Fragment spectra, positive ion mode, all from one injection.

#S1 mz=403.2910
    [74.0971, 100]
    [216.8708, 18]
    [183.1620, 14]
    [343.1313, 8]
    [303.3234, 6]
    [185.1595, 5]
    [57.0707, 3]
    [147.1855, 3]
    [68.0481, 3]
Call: Unassigned. It comes off at 616 s.

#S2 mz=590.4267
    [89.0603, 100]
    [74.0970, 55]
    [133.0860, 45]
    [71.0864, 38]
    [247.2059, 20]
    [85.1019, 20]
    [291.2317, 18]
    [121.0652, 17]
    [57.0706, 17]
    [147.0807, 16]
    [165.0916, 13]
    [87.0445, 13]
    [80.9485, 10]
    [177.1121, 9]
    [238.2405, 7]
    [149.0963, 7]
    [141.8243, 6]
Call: Ion formula C31H60NO9+; adduct and structure open. Class: Phenol ethers. It comes off at 617 s.
Peaks: 57.0706 C4H9+ | 71.0864 C5H11+ | 85.1019 C6H13+ | 87.0445 C4H7O2+ | 121.0652 C8H9O+ | 147.0807 C10H11O+ | 149.0963 C10H13O+ | 165.0916 C10H13O2+ | 247.2059 C17H27O+

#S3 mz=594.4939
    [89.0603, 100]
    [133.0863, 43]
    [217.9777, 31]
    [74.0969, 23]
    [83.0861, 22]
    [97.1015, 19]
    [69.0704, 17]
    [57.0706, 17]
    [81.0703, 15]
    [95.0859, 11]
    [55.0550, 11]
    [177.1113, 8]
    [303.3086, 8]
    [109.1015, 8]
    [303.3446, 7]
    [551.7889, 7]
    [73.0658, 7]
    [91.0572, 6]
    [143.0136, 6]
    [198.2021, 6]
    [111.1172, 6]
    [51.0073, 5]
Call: Ion formula C32H68NO8+; adduct and structure open. Class: Organooxygen compounds. It comes off at 683 s.
Peaks: 51.0073 H3O3+ | 55.0550 C4H7+ | 57.0706 C4H9+ | 69.0704 C5H9+ | 73.0658 C4H9O+ | 81.0703 C6H9+ | 83.0861 C6H11+ | 95.0859 C7H11+ | 97.1015 C7H13+ | 109.1015 C8H13+ | 111.1172 C8H15+

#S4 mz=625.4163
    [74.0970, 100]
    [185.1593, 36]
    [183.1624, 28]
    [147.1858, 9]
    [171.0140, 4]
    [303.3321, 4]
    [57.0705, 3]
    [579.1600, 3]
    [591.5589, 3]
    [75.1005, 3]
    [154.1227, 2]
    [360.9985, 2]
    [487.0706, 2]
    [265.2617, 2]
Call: No annotation. It comes off at 670 s.

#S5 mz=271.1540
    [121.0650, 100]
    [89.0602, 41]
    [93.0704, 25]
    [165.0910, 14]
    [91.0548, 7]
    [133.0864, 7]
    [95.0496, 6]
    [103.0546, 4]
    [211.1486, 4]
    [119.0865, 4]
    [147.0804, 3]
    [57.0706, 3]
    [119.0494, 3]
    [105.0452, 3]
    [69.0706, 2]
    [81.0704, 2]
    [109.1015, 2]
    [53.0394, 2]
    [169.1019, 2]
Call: Ion formula C14H23O5+; adduct and structure open. Class: Phenol ethers. May be an in-source fragment. It comes off at 604 s.
Peaks: 89.0602 C4H9O2+ | 91.0548 C7H7+ | 93.0704 C7H9+ | 95.0496 C6H7O+ | 103.0546 C8H7+ | 121.0650 C8H9O+ | 133.0864 C6H13O3+ | 165.0910 C10H13O2+

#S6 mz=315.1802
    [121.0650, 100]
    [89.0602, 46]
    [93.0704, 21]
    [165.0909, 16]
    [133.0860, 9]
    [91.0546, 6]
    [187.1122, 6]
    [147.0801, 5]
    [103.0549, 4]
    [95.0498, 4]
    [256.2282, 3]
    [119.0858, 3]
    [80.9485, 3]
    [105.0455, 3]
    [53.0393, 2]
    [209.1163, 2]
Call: Ion formula C16H27O6+; adduct and structure open. Class: Phenol ethers. May be an in-source fragment. It comes off at 603 s.
Peaks: 89.0602 C4H9O2+ | 91.0546 C7H7+ | 93.0704 C7H9+ | 103.0549 C8H7+ | 121.0650 C8H9O+ | 133.0860 C6H13O3+ | 147.0801 C10H11O+ | 165.0909 C10H13O2+ | 187.1122 C13H15O+

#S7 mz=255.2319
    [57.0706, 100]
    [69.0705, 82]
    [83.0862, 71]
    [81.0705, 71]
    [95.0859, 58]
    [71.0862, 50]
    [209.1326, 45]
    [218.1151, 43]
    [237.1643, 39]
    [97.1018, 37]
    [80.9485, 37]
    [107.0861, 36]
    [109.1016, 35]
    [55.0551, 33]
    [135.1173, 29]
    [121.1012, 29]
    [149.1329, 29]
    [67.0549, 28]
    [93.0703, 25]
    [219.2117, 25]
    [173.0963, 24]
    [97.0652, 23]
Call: Ion formula C16H31O2+; adduct and structure open. Class: Fatty Acyls. It comes off at 590 s.
Peaks: 55.0551 C4H7+ | 57.0706 C4H9+ | 67.0549 C5H7+ | 69.0705 C5H9+ | 71.0862 C5H11+ | 81.0705 C6H9+ | 83.0862 C6H11+ | 93.0703 C7H9+ | 95.0859 C7H11+ | 97.0652 C6H9O+ | 97.1018 C7H13+ | 107.0861 C8H11+ | 109.1016 C8H13+ | 121.1012 C9H13+ | 135.1173 C10H15+ | 219.2117 C16H27+

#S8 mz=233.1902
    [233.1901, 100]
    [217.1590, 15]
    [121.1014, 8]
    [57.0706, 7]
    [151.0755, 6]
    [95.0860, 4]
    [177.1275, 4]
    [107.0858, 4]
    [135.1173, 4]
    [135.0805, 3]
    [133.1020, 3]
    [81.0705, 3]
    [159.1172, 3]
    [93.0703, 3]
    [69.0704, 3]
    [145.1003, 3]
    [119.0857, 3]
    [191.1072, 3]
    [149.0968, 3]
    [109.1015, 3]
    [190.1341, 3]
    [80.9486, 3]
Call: Ion formula C16H25O+; adduct and structure open. It comes off at 620 s.
Peaks: 57.0706 C4H9+ | 69.0704 C5H9+ | 81.0705 C6H9+ | 93.0703 C7H9+ | 95.0860 C7H11+ | 107.0858 C8H11+ | 109.1015 C8H13+ | 119.0857 C9H11+ | 121.1014 C9H13+ | 133.1020 C10H13+ | 135.0805 C9H11O+ | 135.1173 C10H15+ | 149.0968 C10H13O+ | 159.1172 C12H15+ | 177.1275 C12H17O+ | 217.1590 C15H21O+ | 233.1901 C16H25O+ (precursor)

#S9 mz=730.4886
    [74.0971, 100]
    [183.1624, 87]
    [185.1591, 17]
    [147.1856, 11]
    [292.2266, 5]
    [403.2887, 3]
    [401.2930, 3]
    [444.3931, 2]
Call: Not annotated. It comes off at 625 s.

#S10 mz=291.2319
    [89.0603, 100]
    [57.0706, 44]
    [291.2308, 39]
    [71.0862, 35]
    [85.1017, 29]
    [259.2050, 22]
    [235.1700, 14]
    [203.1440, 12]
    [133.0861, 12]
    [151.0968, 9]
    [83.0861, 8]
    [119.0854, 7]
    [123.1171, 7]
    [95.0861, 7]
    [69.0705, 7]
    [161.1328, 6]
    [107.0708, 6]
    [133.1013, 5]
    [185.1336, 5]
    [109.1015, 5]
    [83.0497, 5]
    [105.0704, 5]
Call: Ion formula C19H31O2+; adduct and structure open. It comes off at 596 s.
Peaks: 57.0706 C4H9+ | 69.0705 C5H9+ | 71.0862 C5H11+ | 83.0497 C5H7O+ | 83.0861 C6H11+ | 85.1017 C6H13+ | 95.0861 C7H11+ | 105.0704 C8H9+ | 109.1015 C8H13+ | 119.0854 C9H11+ | 123.1171 C9H15+ | 133.1013 C10H13+ | 161.1328 C12H17+ | 203.1440 C14H19O+ | 235.1700 C15H23O2+ | 291.2308 C19H31O2+ (precursor)

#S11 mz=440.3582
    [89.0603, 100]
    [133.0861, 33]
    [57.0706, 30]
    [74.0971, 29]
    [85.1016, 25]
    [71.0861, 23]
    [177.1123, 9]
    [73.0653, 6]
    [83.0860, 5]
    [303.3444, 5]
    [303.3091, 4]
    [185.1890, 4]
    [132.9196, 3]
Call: Ion formula C22H50NO7+; adduct and structure open. Class: Organooxygen compounds. It comes off at 596 s.
Peaks: 57.0706 C4H9+ | 71.0861 C5H11+ | 73.0653 C4H9O+ | 83.0860 C6H11+ | 85.1016 C6H13+ | 89.0603 C4H9O2+ | 133.0861 C6H13O3+ | 177.1123 C8H17O4+

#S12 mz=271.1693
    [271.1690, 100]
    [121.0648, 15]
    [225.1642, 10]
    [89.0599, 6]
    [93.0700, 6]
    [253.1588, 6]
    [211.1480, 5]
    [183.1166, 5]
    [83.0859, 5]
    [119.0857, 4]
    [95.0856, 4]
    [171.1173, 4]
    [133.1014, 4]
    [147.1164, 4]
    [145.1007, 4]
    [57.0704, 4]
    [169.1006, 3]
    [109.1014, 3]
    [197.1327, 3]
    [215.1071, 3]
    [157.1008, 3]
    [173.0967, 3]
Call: Ion formula C18H23O2+; adduct and structure open. It comes off at 608 s.
Peaks: 57.0704 C4H9+ | 83.0859 C6H11+ | 93.0700 C7H9+ | 95.0856 C7H11+ | 109.1014 C8H13+ | 119.0857 C9H11+ | 121.0648 C8H9O+ | 133.1014 C10H13+ | 145.1007 C11H13+ | 147.1164 C11H15+ | 157.1008 C12H13+ | 171.1173 C13H15+ | 173.0967 C12H13O+ | 183.1166 C14H15+ | 197.1327 C15H17+ | 211.1480 C16H19+ | 215.1071 C14H15O2+ | 225.1642 C17H21+ | 253.1588 C18H21O+ | 271.1690 C18H23O2+ (precursor)

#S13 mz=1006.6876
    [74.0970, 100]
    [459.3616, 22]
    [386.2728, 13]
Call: Unassigned. It comes off at 667 s.

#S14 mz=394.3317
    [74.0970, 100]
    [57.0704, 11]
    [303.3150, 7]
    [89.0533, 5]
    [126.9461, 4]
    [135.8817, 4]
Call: Ion formula C24H44NO3+; adduct and structure open. It comes off at 593 s.
Peaks: 57.0704 C4H9+ | 74.0970 C4H12N+

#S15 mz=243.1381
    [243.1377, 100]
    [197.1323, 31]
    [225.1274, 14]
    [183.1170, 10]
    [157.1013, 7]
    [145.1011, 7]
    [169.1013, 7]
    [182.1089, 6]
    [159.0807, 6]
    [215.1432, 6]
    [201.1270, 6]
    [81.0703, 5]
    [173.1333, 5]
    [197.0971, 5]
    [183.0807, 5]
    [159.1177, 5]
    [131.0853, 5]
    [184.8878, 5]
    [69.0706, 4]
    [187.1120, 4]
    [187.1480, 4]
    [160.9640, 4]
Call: Ion formula C16H19O2+; adduct and structure open. It comes off at 577 s.
Peaks: 69.0706 C5H9+ | 81.0703 C6H9+ | 131.0853 C10H11+ | 145.1011 C11H13+ | 157.1013 C12H13+ | 159.0807 C11H11O+ | 159.1177 C12H15+ | 169.1013 C13H13+ | 173.1333 C13H17+ | 182.1089 C14H14+• | 183.0807 C13H11O+ | 183.1170 C14H15+ | 187.1120 C13H15O+ | 187.1480 C14H19+ | 197.0971 C14H13O+ | 197.1323 C15H17+ | 201.1270 C14H17O+ | 215.1432 C15H19O+ | 225.1274 C16H17O+ | 243.1377 C16H19O2+ (precursor)

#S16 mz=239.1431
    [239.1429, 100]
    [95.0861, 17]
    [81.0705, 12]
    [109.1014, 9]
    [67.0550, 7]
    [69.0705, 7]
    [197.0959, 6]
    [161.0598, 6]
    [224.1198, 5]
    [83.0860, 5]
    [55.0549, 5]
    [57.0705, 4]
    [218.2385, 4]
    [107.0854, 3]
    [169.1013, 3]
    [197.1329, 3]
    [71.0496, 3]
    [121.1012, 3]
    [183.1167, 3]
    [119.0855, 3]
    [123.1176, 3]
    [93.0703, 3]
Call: Ion formula C17H19O+; adduct and structure open. It comes off at 577 s.
Peaks: 55.0549 C4H7+ | 57.0705 C4H9+ | 67.0550 C5H7+ | 69.0705 C5H9+ | 71.0496 C4H7O+ | 81.0705 C6H9+ | 83.0860 C6H11+ | 93.0703 C7H9+ | 95.0861 C7H11+ | 107.0854 C8H11+ | 109.1014 C8H13+ | 119.0855 C9H11+ | 121.1012 C9H13+ | 123.1176 C9H15+ | 169.1013 C13H13+ | 183.1167 C14H15+ | 197.0959 C14H13O+ | 197.1329 C15H17+ | 224.1198 C16H16O+• | 239.1429 C17H19O+ (precursor)

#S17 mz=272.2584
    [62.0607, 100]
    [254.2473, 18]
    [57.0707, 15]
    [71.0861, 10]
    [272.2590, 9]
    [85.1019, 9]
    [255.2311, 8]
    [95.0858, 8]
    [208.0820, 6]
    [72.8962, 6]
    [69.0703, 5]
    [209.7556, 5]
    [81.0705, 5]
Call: [M+H]+ of NAE 14:0, C16H33NO2 (rule-based lipid annotation). The spectrum gives chain length, not branching or attachment site. It comes off at 606 s.
Peaks: 57.0707 C4H9+ | 62.0607 C2H8NO+ | 69.0703 C5H9+ | 71.0861 C5H11+ | 81.0705 C6H9+ | 85.1019 C6H13+ | 95.0858 C7H11+ | 272.2590 C16H34NO2+ (precursor)

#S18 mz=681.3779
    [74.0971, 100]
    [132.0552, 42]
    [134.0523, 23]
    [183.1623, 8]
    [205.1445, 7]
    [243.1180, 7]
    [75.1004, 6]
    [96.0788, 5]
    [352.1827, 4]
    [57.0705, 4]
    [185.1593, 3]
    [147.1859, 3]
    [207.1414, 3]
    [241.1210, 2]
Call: Not annotated. It comes off at 656 s.

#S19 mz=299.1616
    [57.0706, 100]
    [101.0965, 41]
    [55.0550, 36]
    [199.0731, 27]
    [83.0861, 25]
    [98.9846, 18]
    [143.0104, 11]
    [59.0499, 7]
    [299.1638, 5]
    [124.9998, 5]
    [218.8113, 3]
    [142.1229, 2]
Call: Bis(2-butoxyethyl) hydrogen phosphate, C12H27O6P, [M+H]+, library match (level 2). SMILES CCCCOCCOP(=O)(O)OCCOCCCC. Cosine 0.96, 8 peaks. It comes off at 604 s.
Peaks: 55.0550 C4H7+ | 57.0706 C4H9+ (piece *CCCC) | 59.0499 C3H7O+ | 83.0861 C6H11+ | 98.9846 H4O4P+ | 101.0965 C6H13O+ (piece *CCOCCCC) | 143.0104 C2H8O5P+ | 199.0731 C6H16O5P+ (piece *OP(=O)(O)OCCOCCCC) | 299.1638 C12H28O6P+ (precursor)

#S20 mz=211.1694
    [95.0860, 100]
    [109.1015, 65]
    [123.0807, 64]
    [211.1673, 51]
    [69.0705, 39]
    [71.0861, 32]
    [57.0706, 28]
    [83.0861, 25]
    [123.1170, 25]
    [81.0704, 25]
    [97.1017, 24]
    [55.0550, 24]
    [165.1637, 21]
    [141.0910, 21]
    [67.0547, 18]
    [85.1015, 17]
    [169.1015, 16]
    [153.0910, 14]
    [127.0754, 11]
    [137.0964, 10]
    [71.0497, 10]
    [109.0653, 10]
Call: Unknown. It comes off at 582 s.

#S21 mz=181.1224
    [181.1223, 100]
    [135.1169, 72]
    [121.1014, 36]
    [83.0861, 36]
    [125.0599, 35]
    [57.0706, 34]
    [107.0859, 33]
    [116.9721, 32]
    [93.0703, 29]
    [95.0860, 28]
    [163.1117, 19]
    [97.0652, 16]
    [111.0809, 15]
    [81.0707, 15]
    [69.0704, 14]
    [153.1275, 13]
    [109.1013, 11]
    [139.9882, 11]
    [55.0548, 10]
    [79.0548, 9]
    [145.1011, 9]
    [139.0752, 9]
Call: Ion C11H17O2+, likely [M+H]+ of C11H16O2; structure open. It comes off at 571 s.
Peaks: 55.0548 C4H7+ | 57.0706 C4H9+ | 69.0704 C5H9+ | 79.0548 C6H7+ | 81.0707 C6H9+ | 83.0861 C6H11+ | 93.0703 C7H9+ | 95.0860 C7H11+ | 97.0652 C6H9O+ | 107.0859 C8H11+ | 109.1013 C8H13+ | 111.0809 C7H11O+ | 121.1014 C9H13+ | 125.0599 C7H9O2+ | 135.1169 C10H15+ | 139.0752 C8H11O2+ | 145.1011 C11H13+ | 153.1275 C10H17O+ | 163.1117 C11H15O+ | 181.1223 C11H17O2+ (precursor)

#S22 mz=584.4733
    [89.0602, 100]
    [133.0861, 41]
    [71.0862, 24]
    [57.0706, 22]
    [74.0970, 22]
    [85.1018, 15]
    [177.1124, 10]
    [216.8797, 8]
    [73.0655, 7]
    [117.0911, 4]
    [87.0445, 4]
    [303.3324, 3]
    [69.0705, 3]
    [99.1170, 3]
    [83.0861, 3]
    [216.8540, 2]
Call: Ion formula C30H66NO9+; adduct and structure open. Class: Organooxygen compounds. It comes off at 655 s.
Peaks: 57.0706 C4H9+ | 71.0862 C5H11+ | 73.0655 C4H9O+ | 85.1018 C6H13+ | 89.0602 C4H9O2+ | 117.0911 C6H13O2+ | 133.0861 C6H13O3+ | 177.1124 C8H17O4+

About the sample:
Source given for the study: environmental samples
MS platform: Q Exactive HF
Preparation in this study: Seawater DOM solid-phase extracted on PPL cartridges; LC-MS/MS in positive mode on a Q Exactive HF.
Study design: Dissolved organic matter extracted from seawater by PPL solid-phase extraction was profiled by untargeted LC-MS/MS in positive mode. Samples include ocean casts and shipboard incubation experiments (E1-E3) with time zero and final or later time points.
Material: seawater dissolved organic matter
Method: LC-MS/MS positive mode, Q Exactive HF
Setting: incubation experiment E1
Extract: PPL solid-phase extraction
Study: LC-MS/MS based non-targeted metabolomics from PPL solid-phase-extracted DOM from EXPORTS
Keywords: DOM, LC-MS/MS
Repository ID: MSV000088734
